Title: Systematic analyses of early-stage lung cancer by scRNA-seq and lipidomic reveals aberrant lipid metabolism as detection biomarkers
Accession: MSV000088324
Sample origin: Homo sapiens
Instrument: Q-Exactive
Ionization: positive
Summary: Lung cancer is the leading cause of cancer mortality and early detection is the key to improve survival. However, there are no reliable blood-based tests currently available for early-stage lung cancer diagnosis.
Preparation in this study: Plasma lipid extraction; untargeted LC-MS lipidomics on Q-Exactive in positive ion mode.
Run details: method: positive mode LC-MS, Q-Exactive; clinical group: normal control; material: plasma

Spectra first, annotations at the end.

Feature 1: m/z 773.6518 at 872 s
755.643 (8, C44H88N2O5P+ loss of H2O), 737.594 (11), 736.594 (27), 735.590 (19), 633.640 (22), 632.635 (77, C42H82NO2+ loss of C2H8NO4P), 615.625 (10), 614.625 (34, C42H80NO+ loss of C2H10NO5P), 399.362 (17), 397.332 (9), 392.389 (29, C26H50NO+), 341.305 (14, C21H41O3+), 338.239 (16), 337.236 (55), 279.232 (9, C18H31O2+), 265.273 (9), 264.269 (70, C18H34N+), 184.074 (100, C5H15NO4P+), 135.117 (6, C10H15+), 125.000 (9, C2H6O4P+), 121.102 (8, C9H13+), 109.102 (8, C8H13+), 107.086 (8, C8H11+), 97.102 (10, C7H13+), 95.086 (18, C7H11+), 93.071 (13, C7H9+), 91.930 (9), 86.097 (16, C5H12N+), 83.086 (13, C6H11+), 81.071 (16, C6H9+), 79.055 (12, C6H7+), 71.086 (10, C5H11+), 69.071 (15, C5H9+), 67.055 (15, C5H7+), 59.061 (8, C2H7N2+), 57.071 (9, C4H9+)
Feature 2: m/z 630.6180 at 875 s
630.621 (21, precursor), 612.610 (5, C42H78NO+ loss of H2O), 282.280 (10, C18H36NO+), 265.273 (11), 264.269 (100, C18H34N+), 252.269 (9, C17H34N+), 82.066 (9, C5H8N+), 81.071 (3)
Feature 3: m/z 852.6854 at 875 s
852.683 (8, precursor), 403.315 (3), 385.347 (4), 368.340 (6), 367.337 (14, C27H43+), 184.074 (100, C5H15NO4P+), 159.117 (6, C12H15+), 133.101 (3), 125.000 (9, C2H6O4P+), 109.102 (3), 95.086 (5, C7H11+), 88.113 (40, C5H14N+), 86.097 (17, C5H12N+), 81.071 (5, C6H9+)
Feature 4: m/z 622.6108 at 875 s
605.608 (7), 604.604 (20, C40H78NO2+ loss of H2O), 586.593 (4), 282.279 (11, C18H36NO+), 265.272 (12), 264.269 (100, C18H34N+), 252.269 (8, C17H34N+), 82.066 (10, C5H8N+), 81.071 (3)
Feature 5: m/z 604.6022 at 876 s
604.604 (21, precursor), 586.595 (5, C40H76NO+ loss of H2O), 282.280 (10, C18H36NO+), 265.273 (11), 264.269 (100, C18H34N+), 252.269 (7, C17H34N+), 236.238 (4), 82.066 (10, C5H8N+), 67.055 (3)
Feature 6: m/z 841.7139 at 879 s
823.630 (5), 185.077 (6), 184.074 (100, C5H15NO4P+), 125.000 (10, C2H6O4P+), 104.108 (3), 86.097 (19, C5H12N+), 60.082 (3), 59.061 (4, C2H7N2+)
Feature 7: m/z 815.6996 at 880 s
815.701 (4, precursor), 184.074 (100, C5H15NO4P+), 125.000 (10), 86.097 (16, C5H12N+), 60.082 (3)
Feature 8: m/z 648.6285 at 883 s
631.623 (7), 630.619 (22, C42H80NO2+ loss of H2O), 612.609 (5, C42H78NO+ loss of 2 H2O), 280.264 (11, C18H34NO+), 263.257 (10), 262.253 (100, C18H32N+), 250.253 (7, C17H32N+), 147.117 (4), 95.086 (4), 82.066 (10, C5H8N+), 67.055 (3)
Feature 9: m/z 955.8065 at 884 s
796.303 (6), 551.507 (5, C35H67O4+), 473.178 (6), 403.312 (11, C28H39N2+), 399.363 (10), 367.335 (49), 299.200 (6, C15H27N2O4+), 255.210 (7, C19H27+), 185.135 (5, C14H17+), 184.074 (18), 173.133 (26, C13H17+), 161.133 (6, C12H17+), 159.117 (28, C12H15+), 145.102 (11, C11H13+), 133.101 (8, C10H13+), 131.085 (8, C10H11+), 125.133 (6, C9H17+), 111.117 (7, C8H15+), 109.102 (21, C8H13+), 107.086 (9, C8H11+), 105.070 (7, C8H9+), 102.128 (22, C6H16N+), 97.102 (8, C7H13+), 95.086 (38, C7H11+), 93.071 (21, C7H9+), 91.930 (42), 91.055 (7, C7H7+), 88.113 (100, C5H14N+), 86.097 (8, C5H12N+), 84.912 (17), 83.086 (6, C6H11+), 81.071 (32, C6H9+), 79.055 (7, C6H7+), 71.086 (7, C5H11+), 69.071 (10, C5H9+), 67.055 (8, C5H7+)
Feature 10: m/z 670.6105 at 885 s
670.613 (100, precursor), 652.629 (2), 553.612 (9), 552.609 (11, C37H78NO+ loss of C5H3NaO2), 540.886 (1), 527.479 (1, C34H64NaO2+ loss of C8H17NO), 370.358 (5), 369.352 (7), 296.334 (4, C20H42N+), 282.282 (2, C18H36NO+), 200.063 (1), 161.133 (2, C12H17+), 149.134 (1, C11H17+), 147.118 (3, C11H15+), 135.118 (2, C10H15+), 121.102 (2, C9H13+), 118.123 (1, C6H16NO+), 109.102 (2, C8H13+), 105.071 (1, C8H9+), 95.086 (5, C7H11+), 93.071 (2, C7H9+), 91.932 (5), 89.060 (1), 88.113 (2, C5H14N+), 87.930 (1), 85.102 (1, C6H13+), 83.086 (1, C6H11+), 81.071 (5, C6H9+), 73.029 (5, C3H5O2+), 71.086 (1, C5H11+), 69.071 (1, C5H9+), 67.055 (1, C5H7+), 60.045 (2, C2H6NO+), 59.061 (11), 58.066 (2, C3H8N+)
Feature 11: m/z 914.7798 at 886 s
880.750 (43), 879.747 (96, C57H99O6+ loss of H2O + NH3), 602.520 (13), 601.520 (34, C39H69O4+), 599.504 (31, C39H67O4+), 598.491 (17), 597.490 (49, C39H65O4+), 261.222 (43, C18H29O+), 243.211 (20, C18H27+), 184.074 (18), 163.149 (13, C12H19+), 161.133 (17, C12H17+), 149.133 (19, C11H17+), 147.117 (15, C11H15+), 145.101 (13, C11H13+), 135.117 (27, C10H15+), 133.102 (17, C10H13+), 131.086 (17, C10H11+), 123.117 (12, C9H15+), 121.102 (38, C9H13+), 119.086 (21, C9H11+), 109.102 (30, C8H13+), 107.086 (37, C8H11+), 105.071 (19, C8H9+), 97.102 (19, C7H13+), 95.086 (89, C7H11+), 93.071 (46, C7H9+), 91.933 (14), 91.055 (25, C7H7+), 88.113 (12), 83.086 (36, C6H11+), 81.071 (100, C6H9+), 79.055 (34, C6H7+), 71.086 (17, C5H11+), 69.071 (35, C5H9+), 67.055 (78, C5H7+)
Feature 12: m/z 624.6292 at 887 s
624.631 (42, precursor), 607.624 (30), 606.620 (100, C40H80NO2+ loss of H2O), 588.611 (6, C40H78NO+ loss of 2 H2O), 341.361 (6), 340.358 (35, C22H46NO+), 302.307 (6, C18H40NO2+), 285.298 (6), 284.296 (52, C18H38NO+), 267.289 (4), 266.284 (31, C18H36N+), 256.263 (4, C16H34NO+), 254.284 (9, C17H36N+), 238.254 (4, C16H32N+), 111.117 (3, C8H15+), 109.102 (9, C8H13+), 97.102 (8, C7H13+), 95.086 (21, C7H11+), 85.102 (4), 83.086 (9), 81.071 (22), 71.086 (6), 70.066 (10), 69.071 (10), 67.055 (14), 60.045 (29), 59.061 (7), 57.071 (7)
Feature 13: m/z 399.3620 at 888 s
399.363 (100, precursor), 368.340 (5), 367.336 (29, C27H43+ loss of CH4O), 349.171 (3), 313.193 (5), 277.217 (15), 213.165 (3, C16H21+ loss of C12H26O), 173.133 (6, C13H17+), 161.133 (7, C12H17+), 159.117 (23, C12H15+), 149.133 (5, C11H17+), 149.096 (2, C10H13O+), 147.117 (9, C11H15+), 145.102 (6, C11H13+), 135.117 (6, C10H15+), 133.102 (11, C10H13+), 131.086 (5, C10H11+), 123.117 (3, C9H15+), 121.102 (10, C9H13+), 119.086 (6, C9H11+), 109.102 (10, C8H13+), 107.086 (10, C8H11+), 105.071 (11, C8H9+), 97.102 (5, C7H13+), 95.086 (22, C7H11+), 93.070 (12, C7H9+), 91.055 (5, C7H7+), 88.113 (5), 83.086 (8, C6H11+), 81.071 (16, C6H9+), 79.055 (5, C6H7+), 71.086 (2, C5H11+), 69.071 (12, C5H9+), 67.055 (8, C5H7+), 59.061 (6), 55.055 (2, C4H7+)
Feature 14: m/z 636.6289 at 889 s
619.623 (9), 618.620 (25, C41H80NO2+ loss of H2O), 600.610 (4, C41H78NO+ loss of 2 H2O), 282.280 (10, C18H36NO+), 278.285 (4, C19H36N+), 265.273 (14), 264.269 (100, C18H34N+), 252.269 (9, C17H34N+), 250.253 (14, C17H32N+), 95.086 (4), 82.066 (10, C5H8N+), 81.071 (4)
Feature 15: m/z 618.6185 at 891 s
618.620 (25, precursor), 600.607 (4, C41H78NO+ loss of H2O), 282.280 (10, C18H36NO+), 265.273 (13), 264.269 (100, C18H34N+), 252.269 (9, C17H34N+), 250.253 (17, C17H32N+), 95.086 (3), 82.066 (11, C5H8N+), 81.071 (3), 56.050 (3)
Feature 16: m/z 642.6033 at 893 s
608.571 (29), 607.567 (100, C39H75O4+ loss of H2O + NH3), 342.309 (9), 341.305 (68, C21H41O3+), 267.268 (5, C18H35O+), 137.133 (4), 123.117 (8, C9H15+), 111.117 (6, C8H15+), 109.102 (17, C8H13+), 97.102 (16, C7H13+), 95.086 (33, C7H11+), 85.102 (31, C6H13+), 83.086 (13, C6H11+), 81.071 (21, C6H9+), 71.086 (46, C5H11+), 69.071 (10, C5H9+), 67.055 (12, C5H7+), 57.071 (32, C4H9+), 57.034 (4), 55.055 (4)
Feature 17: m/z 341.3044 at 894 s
341.306 (100, precursor), 301.142 (24), 285.280 (3, C18H37O2+ loss of C3H4O), 123.117 (4, C9H15+), 111.117 (3, C8H15+), 109.102 (8, C8H13+), 97.102 (7, C7H13+), 95.086 (16, C7H11+), 91.933 (3), 89.061 (3), 85.102 (17, C6H13+), 83.086 (9, C6H11+), 81.071 (10, C6H9+), 71.086 (30, C5H11+), 69.071 (8, C5H9+), 67.055 (7, C5H7+), 59.061 (2), 57.071 (33, C4H9+), 57.034 (10, C3H5O+), 55.055 (3, C4H7+)
Feature 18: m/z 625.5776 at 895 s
608.570 (33), 607.567 (100, C39H75O4+ loss of H2O), 342.309 (9), 341.306 (59, C21H41O3+), 284.296 (5), 267.268 (4, C18H35O+), 137.133 (3, C10H17+), 123.117 (8, C9H15+), 111.117 (6, C8H15+), 109.102 (17, C8H13+), 97.102 (16, C7H13+), 95.086 (38, C7H11+), 85.102 (33, C6H13+), 83.086 (16, C6H11+), 81.071 (24, C6H9+), 71.086 (50, C5H11+), 69.071 (12, C5H9+), 67.055 (14, C5H7+), 57.071 (37, C4H9+), 57.034 (4), 55.055 (3, C4H7+)

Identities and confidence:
1 (773.6518): Composition C44H90N2O6P+; not identified further.
2 (630.6180): Composition C42H80NO2+; not identified further.
3 (852.6854): ether phosphatidylcholine; PC O-42:4; C50H94NO7P; [M+H]+. Sum composition; the individual chains are not resolved.
4 (622.6108): Head-group and chain ions give ceramide: Cer 18:1;O2/22:0, C40H79NO3, [M+H]+. Double-bond positions are not determined.
5 (604.6022): Composition C40H78NO2+; not identified further.
6 (841.7139): Level 3: SM 44:2;O2 | C49H97N2O6P | [M+H]+.
7 (815.6996): Fragments are those of a sphingomyelin. Mass fits SM 42:1;O2, C47H95N2O6P, as [M+H]+.
8 (648.6285): C42H82NO3+; most likely C42H81NO3 as [M+H]+. No structure assigned.
9 (955.8065): Composition C59H107N2O7+; not identified further. This ion alone may not settle the call.
10 (670.6105): Lipid Cer 42:2;O2 (C42H81NO3, [M+Na]+); chains and positions are not fixed. This ion alone may not settle the call.
11 (914.7798): Composition C57H104NO7+; not identified further.
12 (624.6292): Level 3: C40H81NO3 | [M+H]+ | Cer 40:0;O2 or isomer. Sum composition; the individual chains are not resolved.
13 (399.3620): Composition C28H47O+; not identified further.
Chance of each structure for C28H46O [M+H]+: COC1CCC2(C)C(=CC=C3C2CCC2(C)C3CCC2C(C)CCCC(C)C)C1 0.25; C=C1CCC(OC)CC1=CC=C1CCCC2(C)C1CCC2C(C)CCCC(C)C 0.06; COC1CC2C3CCC(C(C)CC=CC(C)C)C3(C)CCC2C2(C)CCC3CC312 0.04; something else 0.65
14 (636.6289): Level 3: Cer 18:1;O2/23:0 | C41H81NO3 | [M+H]+.
15 (618.6185): Composition C41H80NO2+; not identified further. Likely class: Sphingolipids.
16 (642.6033): diacylglycerol; DG 18:0_18:0; C39H76O5; [M+NH4]+.
17 (341.3044): Composition C21H41O3+; not identified further. Possibly formed in the source.
18 (625.5776): [M+H]+ of C39H76O5. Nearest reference: DG 18:0_18:0; the fit is partial. The spectrum gives chain length, not branching or attachment site.
